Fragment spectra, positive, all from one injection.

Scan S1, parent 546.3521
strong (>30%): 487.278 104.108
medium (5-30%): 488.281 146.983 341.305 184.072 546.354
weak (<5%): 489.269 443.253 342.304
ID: Lipid LPC 18:0 (C26H54NO7P, [M+Na]+), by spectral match. Compound class: lysophosphatidylcholine. Elutes at 384 s.

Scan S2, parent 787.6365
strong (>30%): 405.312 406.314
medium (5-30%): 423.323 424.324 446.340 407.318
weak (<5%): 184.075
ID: Composition C54H84NaO2+; not identified further. Likely class: Steroids and steroid derivatives. (p = 1.00). Elutes at 544 s.

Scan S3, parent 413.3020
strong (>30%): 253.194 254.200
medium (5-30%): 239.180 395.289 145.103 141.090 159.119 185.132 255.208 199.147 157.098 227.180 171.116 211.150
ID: Composition C27H41O3+; not identified further. Likely class: Steroids and steroid derivatives. (p = 1.00). Elutes at 363 s.

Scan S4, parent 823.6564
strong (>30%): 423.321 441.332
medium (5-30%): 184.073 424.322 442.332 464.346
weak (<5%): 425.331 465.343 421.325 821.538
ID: Composition C54H88NaO4+; not identified further. Likely class: Steroids and steroid derivatives. (p = 0.94). Elutes at 481 s.

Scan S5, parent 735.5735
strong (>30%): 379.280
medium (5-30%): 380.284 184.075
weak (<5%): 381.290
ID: Composition C42H80NaO8+; not identified further. Likely class: Glycerolipids. (p = 0.95). Elutes at 434 s.

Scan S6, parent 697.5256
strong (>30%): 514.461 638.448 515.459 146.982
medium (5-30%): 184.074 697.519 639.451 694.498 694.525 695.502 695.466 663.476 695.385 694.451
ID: Ion C37H75N2NaO6P+, likely [M+Na]+ of C37H75N2O6P; structure open. (p = 0.93). Elutes at 478 s.

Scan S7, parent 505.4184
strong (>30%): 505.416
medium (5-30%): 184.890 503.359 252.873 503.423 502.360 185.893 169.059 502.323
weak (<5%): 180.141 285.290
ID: Unassigned. Elutes at 527 s.

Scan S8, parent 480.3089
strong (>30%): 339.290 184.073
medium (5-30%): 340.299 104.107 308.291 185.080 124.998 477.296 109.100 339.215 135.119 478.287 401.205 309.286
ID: Composition C23H47NO7P+; not identified further. Likely class: Glycerophospholipids. (p = 1.00). Elutes at 358 s.

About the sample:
Source given for the study: animalia
MS platform: maXis
Preparation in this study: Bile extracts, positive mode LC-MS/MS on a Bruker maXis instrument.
Method: positive mode LC-MS/MS, maXis
Material: bile
Dataset: Bile Extracts from over 1600 animals Positive mode
